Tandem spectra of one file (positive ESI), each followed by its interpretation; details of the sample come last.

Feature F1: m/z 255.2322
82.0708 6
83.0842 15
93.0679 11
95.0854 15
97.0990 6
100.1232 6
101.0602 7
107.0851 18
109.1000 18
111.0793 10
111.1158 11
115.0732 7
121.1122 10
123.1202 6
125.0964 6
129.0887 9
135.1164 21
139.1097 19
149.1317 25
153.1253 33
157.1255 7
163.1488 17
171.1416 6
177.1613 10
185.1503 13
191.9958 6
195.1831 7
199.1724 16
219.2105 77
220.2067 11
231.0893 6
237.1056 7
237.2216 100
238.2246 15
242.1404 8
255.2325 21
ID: The ion is C16H31O2+. Confidence 1.00. RT 7.2 min.
Fragment ions: 255.2325 C16H31O2+ (precursor); 237.2216 C16H29O+ (loss of H2O); 219.2105 C16H27+ (loss of 2 H2O); 135.1164 C10H15+ (loss of C6H16O2); 125.0964 C8H13O+ (loss of C8H18O); 111.1158 C8H15+ (loss of C8H16O2); 111.0793 C7H11O+ (loss of C9H20O); 109.1000 C8H13+ (loss of C8H18O2); 107.0851 C8H11+ (loss of C8H20O2); 101.0602 C5H9O2+ (loss of C11H22); 95.0854 C7H11+ (loss of C9H20O2); 83.0842 C6H11+ (loss of C10H20O2)

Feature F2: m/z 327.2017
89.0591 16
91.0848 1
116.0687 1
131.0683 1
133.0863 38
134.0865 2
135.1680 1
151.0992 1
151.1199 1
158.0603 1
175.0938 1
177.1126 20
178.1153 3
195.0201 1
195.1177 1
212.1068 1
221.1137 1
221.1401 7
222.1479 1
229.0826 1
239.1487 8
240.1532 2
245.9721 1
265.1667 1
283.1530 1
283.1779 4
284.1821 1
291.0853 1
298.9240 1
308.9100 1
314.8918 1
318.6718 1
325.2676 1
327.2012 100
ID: The ion is C14H31O8+. Likely class: Organooxygen compounds. Confidence 1.00. RT 2.3 min.
Fragment ions: 327.2012 C14H31O8+ (precursor); 283.1779 C12H27O7+ (loss of C2H4O); 239.1487 C10H23O6+ (loss of C4H8O2); 221.1401 C10H21O5+ (loss of C4H10O3); 177.1126 C8H17O4+ (loss of C6H14O4); 133.0863 C6H13O3+ (loss of C8H18O5); 89.0591 C4H9O2+

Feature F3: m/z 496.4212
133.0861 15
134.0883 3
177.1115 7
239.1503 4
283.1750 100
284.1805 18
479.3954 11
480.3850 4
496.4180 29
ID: Ion C26H58NO7+, likely [M+NH4]+ of C26H54O7; structure open. Confidence 0.95. RT 7.2 min.
Structure candidates for C26H54O7 [M+NH4]+, most likely first: 3,6,9,12,15,18-Hexaoxadotriacontan-1-ol, CCCCCCCCCCCCCCOCCOCCOCCOCCOCCOCCO (28%); CCCCCCCCCCCCC(C)OCCOCCOCCOCCOCCOCCO (in silico) (5%); none of these (67%)
Fragment ions: 496.4180 C26H58NO7+ (precursor); 480.3850 C25H54NO7+ (loss of CH4); 479.3954 C26H55O7+ (loss of NH3); 283.1750 C12H27O7+; 239.1503 C10H23O6+

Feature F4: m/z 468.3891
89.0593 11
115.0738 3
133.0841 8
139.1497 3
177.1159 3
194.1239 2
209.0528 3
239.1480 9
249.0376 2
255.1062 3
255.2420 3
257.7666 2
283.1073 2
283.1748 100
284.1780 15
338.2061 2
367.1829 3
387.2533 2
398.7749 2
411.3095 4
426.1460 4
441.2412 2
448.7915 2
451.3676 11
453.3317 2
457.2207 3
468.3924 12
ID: Ion C24H54NO7+, likely [M+NH4]+ of C24H50O7; structure open. Likely class: Organooxygen compounds. Confidence 0.93. RT 6.6 min.
Structure candidates for C24H50O7 [M+NH4]+, most likely first: Hexaethylene glycol monododecyl ether, CCCCCCCCCCCCOCCOCCOCCOCCOCCOCCO (45%); CCCCCCCCCCC(C)OCCOCCOCCOCCOCCOCCO (in silico) (4%); CCCCCCCC(CCCC)OCCOCCOCCOCCOCCOCCO (3%); none of these (48%)
Fragment ions: 468.3924 C24H54NO7+ (precursor); 451.3676 C24H51O7+ (loss of NH3); 283.1748 C12H27O7+ (loss of C12H27N); 239.1480 C10H23O6+

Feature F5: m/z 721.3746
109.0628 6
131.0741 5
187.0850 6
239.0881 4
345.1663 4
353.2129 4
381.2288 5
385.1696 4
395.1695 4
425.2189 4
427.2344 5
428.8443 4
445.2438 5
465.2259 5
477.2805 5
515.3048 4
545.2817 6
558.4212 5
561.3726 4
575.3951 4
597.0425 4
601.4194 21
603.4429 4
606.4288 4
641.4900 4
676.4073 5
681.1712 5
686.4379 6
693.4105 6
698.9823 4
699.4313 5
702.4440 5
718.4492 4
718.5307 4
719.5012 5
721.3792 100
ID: No confident match or formula. RT 6.8 min.

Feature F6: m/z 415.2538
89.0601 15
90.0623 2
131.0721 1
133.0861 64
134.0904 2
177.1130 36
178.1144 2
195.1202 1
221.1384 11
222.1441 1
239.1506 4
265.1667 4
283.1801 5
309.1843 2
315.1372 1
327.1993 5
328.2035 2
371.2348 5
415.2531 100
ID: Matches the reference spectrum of Nonaethylene glycol. Formula C18H38O10, ion [M+H]+, structure OCCOCCOCCOCCOCCOCCOCCOCCOCCO. RT 2.6 min.
Fragment ions: 415.2531 C18H39O10+ (precursor); 327.1993 C14H31O8+ from *OCCOCCOCCOCCOCCOCCOCCO; 265.1667 C12H25O6+ from *CCOCCOCCOCCOCCOCCO; 239.1506 C10H23O6+ from *OCCOCCOCCOCCOCCO; 221.1384 C10H21O5+ from *CCOCCOCCOCCOCCO; 177.1130 C8H17O4+ from *CCOCCOCCOCCO; 133.0861 C6H13O3+ from *CCOCCOCCO; 131.0721 C6H11O3+; 89.0601 C4H9O2+ from *CCOCCO

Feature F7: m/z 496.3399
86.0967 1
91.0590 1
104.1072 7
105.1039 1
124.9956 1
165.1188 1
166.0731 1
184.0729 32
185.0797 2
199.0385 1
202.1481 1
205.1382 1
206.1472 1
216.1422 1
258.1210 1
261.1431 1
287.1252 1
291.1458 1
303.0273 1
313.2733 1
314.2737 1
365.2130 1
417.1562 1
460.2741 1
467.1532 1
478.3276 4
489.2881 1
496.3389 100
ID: Fragments are those of a lysophosphatidylcholine. Mass fits LPC 16:0, C24H50NO7P, as [M+H]+. RT 5.9 min.
Fragment ions: 496.3389 C24H51NO7P+ (precursor); 478.3276 C24H49NO6P+ (loss of H2O); 185.0797 C9H13O4+; 184.0729 C5H15NO4P+; 104.1072 C5H14NO+; 86.0967 C5H12N+

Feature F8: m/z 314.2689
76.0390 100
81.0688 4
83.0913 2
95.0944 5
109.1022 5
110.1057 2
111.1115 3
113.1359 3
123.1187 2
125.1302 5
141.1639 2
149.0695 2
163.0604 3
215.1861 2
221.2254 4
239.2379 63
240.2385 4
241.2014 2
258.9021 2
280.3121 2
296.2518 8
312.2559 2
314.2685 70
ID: Tentative: N-palmitoylglycine (C18H35NO3, [M+H]+), CCCCCCCCCCCCCCCC(=O)NCC(=O)O, or a close isomer. Branching and double-bond position are not determined by this spectrum. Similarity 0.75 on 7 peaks. RT 6.8 min.
Fragment ions: 314.2685 C18H36NO3+ (precursor); 239.2379 C16H31O+ (loss of C2H5NO2); 221.2254 C16H29+ (loss of C2H7NO3); 123.1187 C9H15+ (loss of C9H21NO3); 109.1022 C8H13+; 81.0688 C6H9+; 76.0390 C2H6NO2+

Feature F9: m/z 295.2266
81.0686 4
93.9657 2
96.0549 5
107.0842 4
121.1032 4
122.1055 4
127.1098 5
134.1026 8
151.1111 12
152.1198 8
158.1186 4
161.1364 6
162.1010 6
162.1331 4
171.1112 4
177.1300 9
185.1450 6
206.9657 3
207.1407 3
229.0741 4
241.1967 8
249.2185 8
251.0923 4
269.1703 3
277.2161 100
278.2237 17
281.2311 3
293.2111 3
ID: Ion C18H31O3+, likely [M+H]+ of C18H30O3; structure open. Confidence 0.90. RT 6.2 min.
Fragment ions: 277.2161 C18H29O2+ (loss of H2O); 241.1967 C18H25+ (loss of 3 H2O); 151.1111 C10H15O+ (loss of C8H16O2); 81.0686 C6H9+

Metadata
Organism or sample type: Homo sapiens
Mass spectrometer: maXis
Study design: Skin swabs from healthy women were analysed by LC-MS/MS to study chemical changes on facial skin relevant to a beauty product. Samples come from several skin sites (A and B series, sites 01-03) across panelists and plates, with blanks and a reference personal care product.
Method: C18 reverse phase, ESI positive, maXis
Clinical group: healthy
Extract: ethanol-water 1:1
Material: facial skin swab
Title: Shiseido skin samples
Keywords: skin, beauty products
